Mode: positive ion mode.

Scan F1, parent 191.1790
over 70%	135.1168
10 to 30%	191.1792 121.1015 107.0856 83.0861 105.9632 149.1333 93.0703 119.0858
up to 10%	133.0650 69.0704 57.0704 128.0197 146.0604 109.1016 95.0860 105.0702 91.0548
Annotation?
The ion is C14H23+. It comes off at 5.5 min.
Annotated peaks: 57.0704 C4H9+ | 69.0704 C5H9+ | 83.0861 C6H11+ | 93.0703 C7H9+ (loss of C7H14) | 107.0856 C8H11+ (loss of C6H12) | 109.1016 C8H13+ (loss of C6H10) | 119.0858 C9H11+ (loss of C5H12) | 121.1015 C9H13+ (loss of C5H10) | 135.1168 C10H15+ (loss of C4H8) | 149.1333 C11H17+ (loss of C3H6) | 191.1792 C14H23+ precursor

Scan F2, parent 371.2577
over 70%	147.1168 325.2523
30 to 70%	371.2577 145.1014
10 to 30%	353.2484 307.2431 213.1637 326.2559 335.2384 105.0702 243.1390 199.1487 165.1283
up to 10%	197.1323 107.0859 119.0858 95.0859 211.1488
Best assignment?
The ion is C24H35O3+. It comes off at 5.5 min.
Annotated peaks: 95.0859 C7H11+ | 105.0702 C8H9+ | 107.0859 C8H11+ | 119.0858 C9H11+ | 145.1014 C11H13+ | 147.1168 C11H15+ | 165.1283 C11H17O+ | 197.1323 C15H17+ | 199.1487 C15H19+ | 211.1488 C16H19+ | 213.1637 C16H21+ | 243.1390 C16H19O2+ | 307.2431 C23H31+ (loss of CH2O2 + H2O) | 325.2523 C23H33O+ (loss of CH2O2) | 353.2484 C24H33O2+ (loss of H2O) | 371.2577 C24H35O3+ precursor

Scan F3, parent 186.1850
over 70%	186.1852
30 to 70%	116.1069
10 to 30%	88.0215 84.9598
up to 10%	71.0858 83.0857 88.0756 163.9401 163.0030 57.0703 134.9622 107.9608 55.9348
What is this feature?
C11H24NO+; most likely C11H23NO as [M+H]+. No structure assigned. It comes off at 5.6 min.
Ranked candidates for C11H23NO [M+H]+: CCC(C)CNC(=O)C(C)C(C)C (in silico): 12% | N-[(2S)-2-methylbutyl]hexanamide, CCCCCC(=O)NCC(C)CC: 8% | 3-methyl-N-(2-methylbutyl)pentanamide, CCC(C)CNC(=O)CC(C)CC: 8% | N-pentylhexanamide, CCCCCNC(=O)CCCCC: 7% | not listed: 65%
Annotated peaks: 57.0703 C4H9+ | 71.0858 C5H11+ | 83.0857 C6H11+ | 88.0756 C4H10NO+ (loss of C7H14) | 116.1069 C6H14NO+ (loss of C5H10) | 186.1852 C11H24NO+ precursor

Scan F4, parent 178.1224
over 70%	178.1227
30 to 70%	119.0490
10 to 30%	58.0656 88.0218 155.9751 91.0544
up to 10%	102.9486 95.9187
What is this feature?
The ion is C11H16NO+. It comes off at 5.6 min.
Ranked candidates for C11H16NO [M]+: trimethyl(phenacyl)azanium, C[N+](C)(C)CC(=O)c1ccccc1: 23% | (3-formylphenyl)methyl-trimethylazanium, C[N+](C)(C)Cc1cccc(C=O)c1: 18% | (2-formylphenyl)methyl-trimethylazanium, C[N+](C)(C)Cc1ccccc1C=O: 17% | (4-formylphenyl)methyl-trimethylazanium, C[N+](C)(C)Cc1ccc(C=O)cc1: 4% | not listed: 38%
Annotated peaks: 58.0656 C3H8N+ | 91.0544 C7H7+ (loss of C4H9NO) | 119.0490 C8H7O+ (loss of C3H9N) | 178.1227 C11H16NO+ precursor

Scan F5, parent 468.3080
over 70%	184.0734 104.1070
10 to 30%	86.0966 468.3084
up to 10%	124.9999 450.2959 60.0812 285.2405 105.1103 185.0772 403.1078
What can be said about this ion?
LPC 14:0, C22H46NO7P, [M+H]+; lysophosphatidylcholine by its class-specific fragments. It comes off at 5.6 min.
Annotated peaks: 60.0812 C3H10N+ | 86.0966 C5H12N+ | 104.1070 C5H14NO+ | 124.9999 C2H6O4P+ | 184.0734 C5H15NO4P+ | 468.3084 C22H47NO7P+ precursor

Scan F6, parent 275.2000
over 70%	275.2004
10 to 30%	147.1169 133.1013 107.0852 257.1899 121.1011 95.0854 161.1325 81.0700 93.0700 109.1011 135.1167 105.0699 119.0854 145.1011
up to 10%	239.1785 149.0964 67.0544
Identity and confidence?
The ion is C18H27O2+. Likely class: Fatty Acyls. It comes off at 5.7 min.
Annotated peaks: 67.0544 C5H7+ | 81.0700 C6H9+ | 93.0700 C7H9+ | 95.0854 C7H11+ | 105.0699 C8H9+ | 107.0852 C8H11+ | 109.1011 C8H13+ | 119.0854 C9H11+ | 121.1011 C9H13+ | 133.1013 C10H13+ | 135.1167 C10H15+ | 145.1011 C11H13+ | 147.1169 C11H15+ | 149.0964 C10H13O+ | 161.1325 C12H17+ | 239.1785 C18H23+ (loss of 2 H2O) | 257.1899 C18H25O+ (loss of H2O) | 275.2004 C18H27O2+ precursor

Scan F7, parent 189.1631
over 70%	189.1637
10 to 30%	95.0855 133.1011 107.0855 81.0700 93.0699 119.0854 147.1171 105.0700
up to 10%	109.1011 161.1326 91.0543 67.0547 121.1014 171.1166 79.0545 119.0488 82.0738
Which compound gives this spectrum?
The ion is C14H21+. It comes off at 5.7 min.
Annotated peaks: 67.0547 C5H7+ | 79.0545 C6H7+ | 81.0700 C6H9+ | 91.0543 C7H7+ (loss of C7H14) | 93.0699 C7H9+ (loss of C7H12) | 95.0855 C7H11+ (loss of C7H10) | 105.0700 C8H9+ (loss of C6H12) | 107.0855 C8H11+ (loss of C6H10) | 109.1011 C8H13+ (loss of C6H8) | 119.0854 C9H11+ (loss of C5H10) | 121.1014 C9H13+ (loss of C5H8) | 133.1011 C10H13+ (loss of C4H8) | 147.1171 C11H15+ (loss of C3H6) | 161.1326 C12H17+ (loss of C2H4) | 189.1637 C14H21+ precursor

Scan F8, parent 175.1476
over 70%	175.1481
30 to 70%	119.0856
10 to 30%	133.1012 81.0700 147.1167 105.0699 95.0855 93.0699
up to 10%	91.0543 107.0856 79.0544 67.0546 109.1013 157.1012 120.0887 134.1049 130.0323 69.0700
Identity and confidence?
The ion is C13H19+. It comes off at 5.7 min.
Annotated peaks: 67.0546 C5H7+ | 79.0544 C6H7+ (loss of C7H12) | 81.0700 C6H9+ (loss of C7H10) | 91.0543 C7H7+ (loss of C6H12) | 93.0699 C7H9+ (loss of C6H10) | 95.0855 C7H11+ (loss of C6H8) | 105.0699 C8H9+ (loss of C5H10) | 107.0856 C8H11+ (loss of C5H8) | 109.1013 C8H13+ (loss of C5H6) | 119.0856 C9H11+ (loss of C4H8) | 133.1012 C10H13+ (loss of C3H6) | 147.1167 C11H15+ (loss of C2H4) | 175.1481 C13H19+ precursor

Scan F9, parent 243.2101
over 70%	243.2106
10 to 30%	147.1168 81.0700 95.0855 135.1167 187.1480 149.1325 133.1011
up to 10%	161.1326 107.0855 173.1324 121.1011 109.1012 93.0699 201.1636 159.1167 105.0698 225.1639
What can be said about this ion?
The ion is C18H27+. It comes off at 5.7 min.
Annotated peaks: 81.0700 C6H9+ | 93.0699 C7H9+ | 95.0855 C7H11+ | 105.0698 C8H9+ | 107.0855 C8H11+ | 109.1012 C8H13+ | 121.1011 C9H13+ | 133.1011 C10H13+ | 135.1167 C10H15+ | 147.1168 C11H15+ (loss of C7H12) | 149.1325 C11H17+ (loss of C7H10) | 159.1167 C12H15+ (loss of C6H12) | 161.1326 C12H17+ (loss of C6H10) | 173.1324 C13H17+ (loss of C5H10) | 187.1480 C14H19+ (loss of C4H8) | 201.1636 C15H21+ (loss of C3H6) | 243.2106 C18H27+ precursor

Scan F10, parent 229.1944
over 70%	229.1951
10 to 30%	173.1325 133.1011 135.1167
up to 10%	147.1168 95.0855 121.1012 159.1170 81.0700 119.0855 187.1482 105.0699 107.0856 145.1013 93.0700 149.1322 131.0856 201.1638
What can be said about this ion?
The ion is C17H25+. It comes off at 5.7 min.
Annotated peaks: 81.0700 C6H9+ | 93.0700 C7H9+ | 95.0855 C7H11+ | 105.0699 C8H9+ | 107.0856 C8H11+ | 119.0855 C9H11+ | 121.1012 C9H13+ | 131.0856 C10H11+ (loss of C7H14) | 133.1011 C10H13+ (loss of C7H12) | 135.1167 C10H15+ (loss of C7H10) | 145.1013 C11H13+ (loss of C6H12) | 147.1168 C11H15+ (loss of C6H10) | 149.1322 C11H17+ (loss of C6H8) | 159.1170 C12H15+ (loss of C5H10) | 173.1325 C13H17+ (loss of C4H8) | 187.1482 C14H19+ (loss of C3H6) | 201.1638 C15H21+ (loss of C2H4) | 229.1951 C17H25+ precursor

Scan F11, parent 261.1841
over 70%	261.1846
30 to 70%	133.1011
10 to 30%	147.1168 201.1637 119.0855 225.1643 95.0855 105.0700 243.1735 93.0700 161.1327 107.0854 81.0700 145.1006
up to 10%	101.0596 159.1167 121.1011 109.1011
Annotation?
The ion is C17H25O2+. It comes off at 5.7 min.
Annotated peaks: 81.0700 C6H9+ | 93.0700 C7H9+ | 95.0855 C7H11+ | 101.0596 C5H9O2+ | 105.0700 C8H9+ | 107.0854 C8H11+ | 109.1011 C8H13+ | 119.0855 C9H11+ | 121.1011 C9H13+ | 133.1011 C10H13+ | 145.1006 C11H13+ | 147.1168 C11H15+ | 159.1167 C12H15+ | 161.1327 C12H17+ | 201.1637 C15H21+ (loss of C2H4O2) | 225.1643 C17H21+ (loss of 2 H2O) | 243.1735 C17H23O+ (loss of H2O) | 261.1846 C17H25O2+ precursor

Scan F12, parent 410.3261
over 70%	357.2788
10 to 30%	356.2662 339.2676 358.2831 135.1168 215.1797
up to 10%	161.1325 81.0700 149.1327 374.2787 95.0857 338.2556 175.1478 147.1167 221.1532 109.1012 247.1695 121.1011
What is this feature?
Level 3: C24H40O4 | [M+NH4]+ | Deoxycholic acid or isomer | CC(CCC(=O)O)C1CCC2C3CCC4CC(O)CCC4(C)C3CC(O)C12C Ambiguous: ChenoDeoxyCholic acid (CC(CCC(=O)O)C1CCC2C3C(O)CC4CC(O)CCC4(C)C3CCC12C) fits too. It comes off at 5.8 min.
Annotated peaks: 81.0700 C6H9+ | 95.0857 C7H11+ | 109.1012 C8H13+ | 121.1011 C9H13+ | 135.1168 C10H15+ | 147.1167 C11H15+ | 149.1327 C11H17+ | 161.1325 C12H17+ | 175.1478 C13H19+ | 215.1797 C16H23+ | 221.1532 C14H21O2+ | 339.2676 C24H35O+ (loss of H9NO3) | 357.2788 C24H37O2+ (loss of 2 H2O + NH3)

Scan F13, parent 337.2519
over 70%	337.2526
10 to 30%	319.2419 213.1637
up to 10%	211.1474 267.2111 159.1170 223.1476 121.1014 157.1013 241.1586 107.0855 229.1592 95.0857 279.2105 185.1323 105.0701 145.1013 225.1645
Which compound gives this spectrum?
The ion is C24H33O+. It comes off at 5.8 min.
Annotated peaks: 95.0857 C7H11+ | 105.0701 C8H9+ | 107.0855 C8H11+ | 121.1014 C9H13+ | 145.1013 C11H13+ | 157.1013 C12H13+ | 159.1170 C12H15+ | 185.1323 C14H17+ | 211.1474 C16H19+ | 213.1637 C16H21+ | 223.1476 C17H19+ | 225.1645 C17H21+ | 229.1592 C16H21O+ | 241.1586 C17H21O+ (loss of C7H12) | 267.2111 C20H27+ (loss of C4H6O) | 279.2105 C21H27+ (loss of C3H6O) | 319.2419 C24H31+ (loss of H2O) | 337.2526 C24H33O+ precursor

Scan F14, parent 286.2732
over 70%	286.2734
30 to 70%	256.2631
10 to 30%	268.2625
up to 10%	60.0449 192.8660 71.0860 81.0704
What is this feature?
The ion is C17H36NO2+. It comes off at 5.8 min.
Ranked candidates for C17H35NO2 [M+H]+: 3-dehydro-15-methylhexadecasphinganine, CC(C)CCCCCCCCCCCC(=O)C(N)CO: 10% | not listed: 90%
Annotated peaks: 60.0449 C2H6NO+ | 71.0860 C5H11+ | 81.0704 C6H9+ | 256.2631 C16H34NO+ (loss of CH2O) | 268.2625 C17H34NO+ (loss of H2O) | 286.2734 C17H36NO2+ precursor

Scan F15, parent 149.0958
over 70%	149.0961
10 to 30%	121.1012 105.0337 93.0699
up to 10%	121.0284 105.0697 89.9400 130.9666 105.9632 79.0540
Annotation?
The ion is C10H13O+. It comes off at 5.8 min.
Ranked candidates for C10H12O [M+H]+: Mesitaldehyde, Cc1cc(C)c(C=O)c(C)c1: 9% | Cuminaldehyde, CC(C)c1ccc(C=O)cc1: 3% | 2,4,5-trimethylbenzaldehyde, Cc1cc(C)c(C=O)cc1C: 3% | not listed: 85%
Annotated peaks: 79.0540 C6H7+ (loss of C4H6O) | 93.0699 C7H9+ (loss of C3H4O) | 105.0337 C7H5O+ (loss of C3H8) | 105.0697 C8H9+ (loss of C2H4O) | 121.1012 C9H13+ (loss of CO) | 149.0961 C10H13O+ precursor

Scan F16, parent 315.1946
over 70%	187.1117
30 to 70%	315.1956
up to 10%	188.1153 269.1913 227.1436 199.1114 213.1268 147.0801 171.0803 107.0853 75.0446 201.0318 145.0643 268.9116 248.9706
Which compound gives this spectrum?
[M+H]+ of 1,4a-dimethyl-9-oxo-7-propan-2-yl-3,4,10,10a-tetrahydro-2H-phenanthrene-1-carboxylic acid (C20H26O3); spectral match. CC(C)c1ccc2c(c1)C(=O)CC1C(C)(C(=O)O)CCCC21C. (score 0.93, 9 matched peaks). It comes off at 6.0 min.
Annotated peaks: 145.0643 C10H9O+ | 147.0801 C10H11O+ | 171.0803 C12H11O+ | 187.1117 C13H15O+ | 199.1114 C14H15O+ | 213.1268 C15H17O+ | 227.1436 C16H19O+ (loss of C4H8O2) | 315.1956 C20H27O3+ precursor

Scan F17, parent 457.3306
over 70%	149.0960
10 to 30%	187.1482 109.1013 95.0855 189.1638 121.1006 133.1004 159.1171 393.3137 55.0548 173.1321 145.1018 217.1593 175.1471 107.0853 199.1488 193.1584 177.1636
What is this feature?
C29H45O4+; most likely C29H44O4 as [M+H]+. No structure assigned. It comes off at 6.1 min.
Ranked candidates for C29H44O4 [M+H]+: 30-Norhederagenin, C=C1CCC2(C(=O)O)CCC3(C)C(=CCC4C5(C)CCC(O)C(C)(CO)C5CCC43C)C2C1: 11% | CC(C)=CCCC1=C2C(CC3(C)C2CC(O)C2C4(C)CCC(O)C(C)C4CCC23C)OC1=O: 4% | not listed: 85%
Annotated peaks: 55.0548 C4H7+ | 95.0855 C7H11+ | 107.0853 C8H11+ | 109.1013 C8H13+ | 121.1006 C9H13+ | 133.1004 C10H13+ | 145.1018 C11H13+ | 149.0960 C10H13O+ | 159.1171 C12H15+ | 173.1321 C13H17+ | 177.1636 C13H21+ | 187.1482 C14H19+ | 189.1638 C14H21+ | 193.1584 C13H21O+ | 199.1488 C15H19+ | 217.1593 C15H21O+ | 393.3137 C28H41O+ (loss of CH2O2 + H2O)

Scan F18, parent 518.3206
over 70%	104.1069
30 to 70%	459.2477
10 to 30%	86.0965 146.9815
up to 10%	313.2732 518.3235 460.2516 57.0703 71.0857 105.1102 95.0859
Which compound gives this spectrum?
Lipid LPC 16:0 (C24H50NO7P, [M+Na]+), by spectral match. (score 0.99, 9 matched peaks). It comes off at 6.2 min.
Annotated peaks: 57.0703 C4H9+ | 71.0857 C5H11+ | 86.0965 C5H12N+ | 95.0859 C7H11+ | 104.1069 C5H14NO+ | 146.9815 C2H5NaO4P+ | 313.2732 C19H37O3+ | 459.2477 C21H41NaO7P+ (loss of C3H9N) | 518.3235 C24H50NNaO7P+ precursor

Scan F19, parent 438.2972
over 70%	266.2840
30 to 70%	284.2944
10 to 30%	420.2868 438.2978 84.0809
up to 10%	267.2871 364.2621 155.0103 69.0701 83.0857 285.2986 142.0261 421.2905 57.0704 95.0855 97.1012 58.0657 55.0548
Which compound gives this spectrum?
[M+H]+ of LPE O-16:1, C21H44NO6P; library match, given at the level the spectrum supports. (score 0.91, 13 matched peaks). It comes off at 6.3 min.
Annotated peaks: 83.0857 C6H11+ | 84.0809 C5H10N+ | 95.0855 C7H11+ | 97.1012 C7H13+ | 142.0261 C2H9NO4P+ | 155.0103 C3H8O5P+ | 266.2840 C18H36N+ | 284.2944 C18H38NO+ | 364.2621 C18H39NO4P+ (loss of C3H6O2) | 420.2868 C21H43NO5P+ (loss of H2O) | 438.2978 C21H45NO6P+ precursor

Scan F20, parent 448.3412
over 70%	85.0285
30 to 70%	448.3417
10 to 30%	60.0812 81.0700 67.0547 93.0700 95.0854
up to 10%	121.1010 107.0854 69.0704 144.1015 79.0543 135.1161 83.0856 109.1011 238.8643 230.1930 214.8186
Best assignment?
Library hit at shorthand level: CAR 20:4 | C27H45NO4 | [M+H]+. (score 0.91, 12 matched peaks). It comes off at 6.4 min.
Annotated peaks: 60.0812 C3H10N+ | 67.0547 C5H7+ | 69.0704 C5H9+ | 79.0543 C6H7+ | 81.0700 C6H9+ | 83.0856 C6H11+ | 85.0285 C4H5O2+ | 93.0700 C7H9+ | 95.0854 C7H11+ | 107.0854 C8H11+ | 109.1011 C8H13+ | 135.1161 C10H15+ | 448.3417 C27H46NO4+ precursor

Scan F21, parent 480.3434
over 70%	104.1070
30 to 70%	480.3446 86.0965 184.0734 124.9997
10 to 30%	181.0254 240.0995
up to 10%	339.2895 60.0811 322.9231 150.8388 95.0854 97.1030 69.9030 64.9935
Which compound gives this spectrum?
C24H51NO6P+; most likely C24H50NO6P as [M+H]+. No structure assigned. It comes off at 6.4 min.
Annotated peaks: 60.0811 C3H10N+ | 86.0965 C5H12N+ | 104.1070 C5H14NO+ | 124.9997 C2H6O4P+ | 181.0254 C5H10O5P+ | 184.0734 C5H15NO4P+ | 240.0995 C8H19NO5P+ | 339.2895 C21H39O3+ | 480.3446 C24H51NO6P+ precursor

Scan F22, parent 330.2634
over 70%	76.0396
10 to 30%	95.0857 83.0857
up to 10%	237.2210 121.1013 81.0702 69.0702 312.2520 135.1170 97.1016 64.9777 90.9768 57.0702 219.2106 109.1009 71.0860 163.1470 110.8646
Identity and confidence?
Level 2: 3-hydroxyhexadecanoyl glycine | C18H35NO4 | [M+H]+ | CCCCCCCCCCCCCC(O)CC(=O)NCC(=O)O Branching and double-bond position are not determined by this spectrum. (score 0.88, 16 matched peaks). It comes off at 6.5 min.
Annotated peaks: 57.0702 C4H9+ | 69.0702 C5H9+ | 71.0860 C5H11+ | 76.0396 C2H6NO2+ | 81.0702 C6H9+ | 83.0857 C6H11+ | 95.0857 C7H11+ | 97.1016 C7H13+ | 109.1009 C8H13+ | 121.1013 C9H13+ | 135.1170 C10H15+ | 219.2106 C16H27+ | 237.2210 C16H29O+ (loss of C2H7NO3)

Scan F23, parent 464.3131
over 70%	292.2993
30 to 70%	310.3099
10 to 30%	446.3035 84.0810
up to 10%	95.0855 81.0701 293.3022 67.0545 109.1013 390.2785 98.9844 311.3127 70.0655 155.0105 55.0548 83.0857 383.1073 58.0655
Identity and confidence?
C23H47NO6P+; most likely C23H46NO6P as [M+H]+. No structure assigned. It comes off at 6.5 min.
Ranked candidates for C23H46NO6P [M+H]+: CCCCCC=CCC=CCCCCCCCCNCCOP(=O)(O)OCC(O)CO (in silico): 13% | not listed: 87%
Annotated peaks: 67.0545 C5H7+ | 81.0701 C6H9+ | 84.0810 C5H10N+ | 95.0855 C7H11+ | 109.1013 C8H13+ | 292.2993 C20H38N+ | 310.3099 C20H40NO+ | 446.3035 C23H45NO5P+ (loss of H2O)

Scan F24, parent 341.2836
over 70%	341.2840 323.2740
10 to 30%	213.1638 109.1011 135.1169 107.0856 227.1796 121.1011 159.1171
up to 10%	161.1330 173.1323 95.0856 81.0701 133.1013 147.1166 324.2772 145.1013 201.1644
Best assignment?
The ion is C24H37O+. Likely class: Steroids and steroid derivatives. It comes off at 6.6 min.
Ranked candidates: CC(CCC=O)C1CCC2C3CCC4CC(O)CCC4(C)C3=CCC12C as [M+H-H2O]+: 4% | CC(=O)CCCC1CCC2C3CC=C4CC(O)CCC4(C)C3CCC12C as [M+H-H2O]+: 3% | Lithocholic acid, CC(CCC(=O)O)C1CCC2C3CCC4CC(O)CCC4(C)C3CCC12C as [M+H-2H2O]+: 3% | not listed: 90%
Annotated peaks: 81.0701 C6H9+ | 95.0856 C7H11+ | 107.0856 C8H11+ | 109.1011 C8H13+ | 121.1011 C9H13+ | 133.1013 C10H13+ | 135.1169 C10H15+ | 145.1013 C11H13+ | 147.1166 C11H15+ | 159.1171 C12H15+ | 161.1330 C12H17+ | 173.1323 C13H17+ | 201.1644 C15H21+ | 213.1638 C16H21+ | 227.1796 C17H23+ | 323.2740 C24H35+ (loss of H2O) | 341.2840 C24H37O+ precursor

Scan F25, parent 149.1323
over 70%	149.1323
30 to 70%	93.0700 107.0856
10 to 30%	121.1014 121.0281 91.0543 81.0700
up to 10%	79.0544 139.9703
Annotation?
The ion is C11H17+. It comes off at 6.6 min.
Annotated peaks: 79.0544 C6H7+ (loss of C5H10) | 81.0700 C6H9+ (loss of C5H8) | 91.0543 C7H7+ (loss of C4H10) | 93.0700 C7H9+ (loss of C4H8) | 107.0856 C8H11+ (loss of C3H6) | 121.1014 C9H13+ (loss of C2H4) | 149.1323 C11H17+ precursor

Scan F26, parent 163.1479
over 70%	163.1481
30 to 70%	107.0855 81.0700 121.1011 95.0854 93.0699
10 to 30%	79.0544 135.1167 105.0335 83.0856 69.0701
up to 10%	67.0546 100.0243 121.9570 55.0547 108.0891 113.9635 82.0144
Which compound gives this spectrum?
The ion is C12H19+. It comes off at 6.7 min.
Annotated peaks: 67.0546 C5H7+ (loss of C7H12) | 69.0701 C5H9+ (loss of C7H10) | 79.0544 C6H7+ (loss of C6H12) | 81.0700 C6H9+ (loss of C6H10) | 83.0856 C6H11+ (loss of C6H8) | 93.0699 C7H9+ (loss of C5H10) | 95.0854 C7H11+ (loss of C5H8) | 107.0855 C8H11+ (loss of C4H8) | 121.1011 C9H13+ (loss of C3H6) | 135.1167 C10H15+ (loss of C2H4) | 163.1481 C12H19+ precursor

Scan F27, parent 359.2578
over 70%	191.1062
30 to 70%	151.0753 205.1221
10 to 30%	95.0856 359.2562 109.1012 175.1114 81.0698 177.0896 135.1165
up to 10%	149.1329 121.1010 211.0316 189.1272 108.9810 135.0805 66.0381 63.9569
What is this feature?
The ion is C23H35O3+. It comes off at 6.8 min.
Annotated peaks: 81.0698 C6H9+ | 95.0856 C7H11+ | 109.1012 C8H13+ | 121.1010 C9H13+ | 135.0805 C9H11O+ | 135.1165 C10H15+ | 149.1329 C11H17+ | 151.0753 C9H11O2+ | 175.1114 C12H15O+ | 189.1272 C13H17O+ | 191.1062 C12H15O2+ | 205.1221 C13H17O2+ | 359.2562 C23H35O3+ precursor

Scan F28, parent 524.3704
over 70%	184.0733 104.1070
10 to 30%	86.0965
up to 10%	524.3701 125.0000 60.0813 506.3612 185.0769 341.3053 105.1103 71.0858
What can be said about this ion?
Fragments are those of a lysophosphatidylcholine. Mass fits LPC 18:0, C26H54NO7P, as [M+H]+. It comes off at 6.8 min.
Annotated peaks: 60.0813 C3H10N+ | 86.0965 C5H12N+ | 104.1070 C5H14NO+ | 125.0000 C2H6O4P+ | 184.0733 C5H15NO4P+ | 506.3612 C26H53NO6P+ (loss of H2O) | 524.3701 C26H55NO7P+ precursor

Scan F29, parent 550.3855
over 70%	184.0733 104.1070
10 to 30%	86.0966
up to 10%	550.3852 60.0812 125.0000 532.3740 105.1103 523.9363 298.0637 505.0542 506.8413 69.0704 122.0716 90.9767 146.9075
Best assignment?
lysophosphatidylcholine; LPC 20:1; C28H56NO7P; [M+H]+. It comes off at 7.0 min.
Annotated peaks: 60.0812 C3H10N+ | 86.0966 C5H12N+ | 104.1070 C5H14NO+ | 125.0000 C2H6O4P+ | 184.0733 C5H15NO4P+ | 550.3852 C28H57NO7P+ precursor

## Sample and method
Organism or sample type: Rattus norvegicus
Instrument: Q Exactive
Preparation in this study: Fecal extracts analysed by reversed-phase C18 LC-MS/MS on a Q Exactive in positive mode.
Treatment: prebiotic diet
Material: feces
Title: ONR Primary - Rat - fecal
Tags: ONR, Stool, metabolomics, sleep, GNPS
